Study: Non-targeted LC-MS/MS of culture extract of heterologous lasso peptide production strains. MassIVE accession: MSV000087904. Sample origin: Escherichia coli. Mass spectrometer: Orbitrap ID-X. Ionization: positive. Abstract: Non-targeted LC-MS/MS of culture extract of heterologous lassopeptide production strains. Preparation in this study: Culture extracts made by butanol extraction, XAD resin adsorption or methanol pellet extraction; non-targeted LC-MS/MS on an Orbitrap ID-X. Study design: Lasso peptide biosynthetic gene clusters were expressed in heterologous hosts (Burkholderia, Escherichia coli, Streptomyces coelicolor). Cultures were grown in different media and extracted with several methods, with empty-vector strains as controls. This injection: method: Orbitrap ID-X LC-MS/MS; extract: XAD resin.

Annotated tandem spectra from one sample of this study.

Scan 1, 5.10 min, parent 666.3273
86.0965	9	C5H12N+
87.0441	8	C4H7O2+
89.0597	13
101.0597	7	C5H9O2+
110.0713	39	C5H8N3+
120.0808	9	C8H10N+
133.0861	7
136.0758	6	C8H10NO+
156.0770	91
183.1493	8	C10H19N2O+
227.1184	20
229.1551	13	C11H21N2O3+
230.1145	6
244.1300	9
255.1132	100
283.1084	61
326.2081	18
366.2133	16	C17H28N5O4+
380.1613	14
438.1762	5
648.3129	19	C36H41F3N5O3+ (loss of H2O)
Result: Level 4: C36H42F3N5O4 | [M+H]+.

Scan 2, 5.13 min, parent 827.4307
98.0601	8	C5H8NO+
120.0809	30	C8H10N+
126.0551	6	C6H8NO2+
148.0607	4	C5H10NO4+
167.1184	6	C9H15N2O+
195.1134	8	C10H15N2O2+
209.0926	5	C10H13N2O3+
217.1344	30	C13H17N2O+
233.1659	6	C14H21N2O+
245.1292	28	C14H17N2O2+
342.1827	33
355.1630	7	C16H19N8O2+
358.2143	15
375.2410	6
427.2733	22
453.2158	4
455.2681	35
472.2939	17
486.2731	13
555.3318	12
583.3270	53
827.4332	100	C40H59N8O11+ (precursor)
Result: Likely formula C40H58N8O11 ([M+H]+, ion C40H59N8O11+).

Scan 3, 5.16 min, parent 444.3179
87.0438	10	C4H7O2+
89.0594	100	C4H9O2+
101.0595	10	C5H9O2+
103.0751	25	C5H11O2+
133.0858	30
147.1015	20	C7H15O3+
191.1279	7	C9H19O4+
205.1438	6	C10H21O4+
Result: Likely formula C20H42O9 ([M+NH4]+, ion C20H46NO9+). Likely class: Organooxygen compounds.

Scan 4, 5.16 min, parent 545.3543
86.0965	4
87.0441	14	C4H7O2+
89.0597	100	C4H9O2+
101.0598	5	C5H9O2+
103.0755	5	C5H11O2+
133.0861	53
147.0766	7
147.1019	5	C7H15O3+
159.0920	4
169.1339	11
177.1124	6	C8H17O4+
244.1299	24
Result: Ion formula C25H53O12+; adduct and structure open.

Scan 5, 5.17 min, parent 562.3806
87.0438	14	C4H7O2+
89.0595	100	C4H9O2+
101.0595	5	C5H9O2+
103.0751	7	C5H11O2+
133.0858	62
147.1015	8	C7H15O3+
177.1123	12	C8H17O4+
191.1281	5	C9H19O4+
Result: Likely formula C25H52O12 ([M+NH4]+, ion C25H56NO12+). Likely class: Organooxygen compounds.
Structure candidates for C25H52O12 [M+NH4]+, most likely first: 0.06 CC(C)OCCOCCOCCOCCOCCOCCOCCOCCOCCOCCOCCO | 0.05 CCOCCOCCOCCOCCOCCOCCOCCOCCOCCOCCOCCOC | 0.04 CC(COCCOCCOCCOCCOCCO)OCC(C)OCC(C)OCCOCCOCCO (in silico) | 0.85 something else

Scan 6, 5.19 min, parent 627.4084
86.0961	40	C5H12N+
116.0707	8	C5H10NO2+
120.0806	10	C8H10N+
127.0865	10	C6H11N2O+
155.0812	16	C7H11N2O2+
157.1334	13	C8H17N2O+
169.1335	7	C9H17N2O+
183.1493	100	C10H19N2O+
211.1442	62	C11H19N2O2+
215.1391	24	C10H19N2O3+
217.1337	15	C13H17N2O+
229.1549	52	C11H21N2O3+
233.1499	37	C10H21N2O4+
282.1798	7
286.1773	10
294.1816	11	C15H24N3O3+
312.1926	40	C15H26N3O4+
328.2228	9	C16H30N3O4+
371.2102	9
383.2302	24
425.2783	16	C23H39NO6+•
443.2879	82
Result: Likely formula C30H54N6O8 ([M+H]+, ion C30H55N6O8+).

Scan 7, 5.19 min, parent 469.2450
70.0652	8	C4H8N+
72.0809	11	C4H10N+
120.0809	100	C8H10N+
166.0866	8	C9H12NO2+
177.1027	14	C10H13N2O+
313.1554	9	C18H21N2O3+
Result: Likely formula C25H32N4O5 ([M+H]+, ion C25H33N4O5+). Likely class: Polypeptides.
Structure candidates for C25H32N4O5 [M+H]+, most likely first: 0.45 CC(C)C(N)C(=O)NCC(=O)NC(Cc1ccccc1)C(=O)NC(Cc1ccccc1)C(=O)O | 0.09 CCCC(N)C(=O)NCC(=O)NC(Cc1ccccc1)C(=O)NC(Cc1ccccc1)C(=O)O | 0.46 something else

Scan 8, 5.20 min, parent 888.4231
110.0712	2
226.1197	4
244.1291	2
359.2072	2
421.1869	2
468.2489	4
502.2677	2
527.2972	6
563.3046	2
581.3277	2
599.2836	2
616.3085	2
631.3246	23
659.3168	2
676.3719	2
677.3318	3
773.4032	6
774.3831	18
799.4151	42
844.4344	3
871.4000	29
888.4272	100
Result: Unknown.

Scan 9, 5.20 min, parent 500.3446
70.0649	31	C4H8N+
72.0808	5	C4H10N+
86.0962	100	C5H12N+
115.0863	4	C5H11N2O+
116.0706	7	C5H10NO2+
120.0807	6	C8H10N+
157.1336	87	C8H17N2O+
183.1495	5	C10H19N2O+
185.1287	56	C9H17N2O2+
199.1813	8	C11H23N2O+
211.1444	16	C11H19N2O2+
245.1867	21	C12H25N2O3+
256.1665	59	C12H22N3O3+
341.2564	8
369.2512	9
387.2092	6
Result: Likely formula C24H45N5O6 ([M+H]+, ion C24H46N5O6+).

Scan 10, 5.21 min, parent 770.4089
86.0960	10	C5H12N+
110.0711	8	C5H8N3+
120.0805	6	C8H10N+
155.1178	18	C8H15N2O+
183.1128	21	C9H15N2O2+
183.1487	8	C10H19N2O+
199.1077	22	C9H15N2O3+
217.1338	15	C13H17N2O+
227.1027	35	C10H15N2O4+
229.1183	14	C10H17N2O4+
229.1548	8	C11H21N2O3+
244.1302	7
280.1660	12	C14H22N3O3+
344.1816	100
399.2402	9	C22H31N4O3+
427.2349	9	C23H31N4O4+
556.2753	14	C28H38N5O7+
588.3037	10	C29H42N5O8+
595.3222	6
613.2966	7	C30H41N6O8+
657.3218	39	C32H45N6O9+
770.4068	84	C38H56N7O10+ (precursor)
Result: Likely formula C38H55N7O10 ([M+H]+, ion C38H56N7O10+).

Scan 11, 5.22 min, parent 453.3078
70.0649	46	C4H8N+
98.0962	7	C6H12N+
112.1118	27	C7H14N+
211.1807	31	C12H23N2O+
215.1392	100	C10H19N2O3+
239.1758	6	C13H23N2O2+
Result: Ion formula C23H41N4O5+; adduct and structure open.

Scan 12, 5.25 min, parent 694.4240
87.0440	22	C4H7O2+
89.0596	46	C4H9O2+
103.0389	100	C4H7O3+
117.0546	4	C5H9O3+
131.0703	5	C6H11O3+
133.0860	29
147.0654	7	C6H11O4+
177.1124	5	C8H17O4+
Result: Likely formula C30H60O16 ([M+NH4]+, ion C30H64NO16+). Likely class: Carboxylic acids and derivatives.
Structure candidates for C30H60O16 [M+NH4]+, most likely first: 0.11 CCOC(=O)COCCOCCOCCOCCOCCOCCOCCOCCOCCOCCOCCOCCOCCO (in silico) | 0.04 COCCOCCOCCOCCOCCOCCOCCOCCOCCOCCOCCOCCOCCOCC(=O)OC | 0.85 something else

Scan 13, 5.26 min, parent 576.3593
87.0440	26	C4H7O2+
89.0596	29	C4H9O2+
103.0389	100	C4H7O3+
117.0546	10	C5H9O3+
120.0808	7
133.0860	17
147.0653	8	C6H11O4+
Result: Likely formula C25H50O13 ([M+NH4]+, ion C25H54NO13+).

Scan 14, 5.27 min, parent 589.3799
87.0440	18	C4H7O2+
89.0596	100	C4H9O2+
101.0596	6	C5H9O2+
103.0753	5	C5H11O2+
133.0860	49
147.1017	7	C7H15O3+
177.1126	6	C8H17O4+
Result: Ion formula C27H57O13+; adduct and structure open. Likely class: Organooxygen compounds.

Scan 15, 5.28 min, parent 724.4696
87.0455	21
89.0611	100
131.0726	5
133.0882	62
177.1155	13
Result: No confident match or formula.

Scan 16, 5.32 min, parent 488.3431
70.0648	8
87.0437	12	C4H7O2+
89.0594	100	C4H9O2+
101.0594	9	C5H9O2+
103.0751	22	C5H11O2+
133.0858	48
147.1015	15	C7H15O3+
177.1124	6	C8H17O4+
191.1281	8	C9H19O4+
Result: Likely formula C22H46O10 ([M+NH4]+, ion C22H50NO10+). Likely class: Organooxygen compounds.
Structure candidates for C22H46O10 [M+NH4]+, most likely first: 0.28 CCCOCCOCCOCCOCCOCCOCCOCCOCCOCCOC | 0.11 COCCOCCOCCOCCOCCOCCOCCOCCOCCOC(C)C | 0.61 something else

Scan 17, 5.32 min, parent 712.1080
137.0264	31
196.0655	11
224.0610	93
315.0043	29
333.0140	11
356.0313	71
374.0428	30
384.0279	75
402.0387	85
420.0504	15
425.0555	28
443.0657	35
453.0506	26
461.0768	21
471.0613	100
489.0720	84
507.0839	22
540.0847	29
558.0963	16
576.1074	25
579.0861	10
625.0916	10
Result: No confident match or formula.

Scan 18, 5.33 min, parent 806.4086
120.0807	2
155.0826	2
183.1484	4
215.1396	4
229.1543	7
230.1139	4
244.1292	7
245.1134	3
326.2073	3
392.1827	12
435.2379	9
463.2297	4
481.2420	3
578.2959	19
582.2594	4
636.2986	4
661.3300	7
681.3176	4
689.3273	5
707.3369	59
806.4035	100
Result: No annotation.

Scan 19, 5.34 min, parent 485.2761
70.0651	11	C4H8N+
84.0807	30	C5H10N+
105.0698	4	C8H9+
132.0808	75	C9H10N+
201.1387	100	C13H17N2+
229.1337	35	C14H17N2O+
241.1548	26	C12H21N2O3+
257.1287	49	C15H17N2O2+
Result: Ion formula C26H37N4O5+; adduct and structure open. Likely class: Carboxylic acids and derivatives.

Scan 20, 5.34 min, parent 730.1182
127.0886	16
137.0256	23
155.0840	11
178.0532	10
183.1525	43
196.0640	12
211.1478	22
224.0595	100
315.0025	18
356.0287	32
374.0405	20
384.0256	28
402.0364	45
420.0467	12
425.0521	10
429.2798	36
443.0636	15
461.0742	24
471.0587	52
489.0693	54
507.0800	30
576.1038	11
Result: No annotation.

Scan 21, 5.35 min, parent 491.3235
70.0650	14	C4H8N+
72.0807	64	C4H10N+
86.0963	97	C5H12N+
89.0597	10
120.0807	10	C8H10N+
166.0863	19	C9H12NO2+
185.1648	8	C10H21N2O+
199.1804	100	C11H23N2O+
213.1602	4	C11H21N2O2+
227.1754	48	C12H23N2O2+
265.1548	45	C14H21N2O3+
326.2437	8	C17H32N3O3+
Result: Likely formula C26H42N4O5 ([M+H]+, ion C26H43N4O5+). Likely class: Polypeptides.
Structure candidates for C26H42N4O5 [M+H]+, most likely first: 0.13 CC(C)CC(N)C(=O)NC(CC(C)C)C(=O)NC(C(=O)NC(Cc1ccccc1)C(=O)O)C(C)C | 0.03 CCC(C)C(NC(=O)C(N)CC(C)C)C(=O)NC(C(=O)NC(Cc1ccccc1)C(=O)O)C(C)C (in silico) | 0.84 something else

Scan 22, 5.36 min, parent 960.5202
127.0865	5	C6H11N2O+
136.0757	4	C8H10NO+
155.0814	13	C7H11N2O2+
183.1492	20	C10H19N2O+
211.1443	7	C11H19N2O2+
217.1337	17	C13H17N2O+
235.1444	8	C13H19N2O2+
245.1286	9	C14H17N2O2+
252.1345	6	C12H18N3O3+
263.1392	7	C14H19N2O3+
300.1923	18
337.2234	23
357.2131	8
365.2182	17
454.2656	100
601.3339	4
603.3260	7
698.3846	32
746.3815	7
771.4133	14
843.3968	13
860.4233	22	C47H56N8O8+•
Result: Likely formula C49H69N9O11 ([M+H]+, ion C49H70N9O11+). Likely class: Carboxylic acids and derivatives.

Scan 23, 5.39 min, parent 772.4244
86.0962	4	C5H12N+
120.0806	6	C8H10N+
155.0814	5	C7H11N2O2+
183.1490	8	C10H19N2O+
199.1075	24	C9H15N2O3+
211.1441	4	C11H19N2O2+
217.1338	28	C13H17N2O+
227.1027	41	C10H15N2O4+
229.1547	10	C11H21N2O3+
243.1343	12
244.1290	6	C10H18N3O4+
245.1283	13	C14H17N2O2+
268.1658	5	C13H22N3O3+
358.1972	100
505.2643	6
602.3179	37	C30H44N5O8+
772.4154	13	C38H58N7O10+ (precursor)
Result: Likely formula C38H57N7O10 ([M+H]+, ion C38H58N7O10+). Likely class: Carboxylic acids and derivatives.

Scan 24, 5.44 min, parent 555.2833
72.0808	9	C4H10N+
73.0285	6	C3H5O2+
86.0964	54	C5H12N+
87.0441	6	C4H7O2+
89.0596	30
116.0706	8	C5H10NO2+
120.0809	100	C8H10N+
133.0862	19
136.0760	12	C8H10NO+
166.0866	16	C9H12NO2+
177.1131	5
183.1502	7	C10H19N2O+
199.1445	5	C10H19N2O2+
211.1450	5	C11H19N2O2+
212.1417	5
215.1400	33	C10H19N2O3+
229.1558	14	C11H21N2O3+
231.1136	4	C13H15N2O2+
243.1349	41	C11H19N2O4+
249.1241	10	C13H17N2O3+
277.1193	5	C14H17N2O4+
313.1562	46	C21H19N3+•
Result: Likely formula C29H38N4O7 ([M+H]+, ion C29H39N4O7+).

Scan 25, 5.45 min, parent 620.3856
86.0969	4
87.0446	22	C4H7O2+
89.0602	31	C4H9O2+
101.0603	5	C5H9O2+
103.0396	100	C4H7O3+
117.0554	5	C5H9O3+
133.0868	19
147.0663	8
Result: Likely formula C27H54O14 ([M+NH4]+, ion C27H58NO14+).
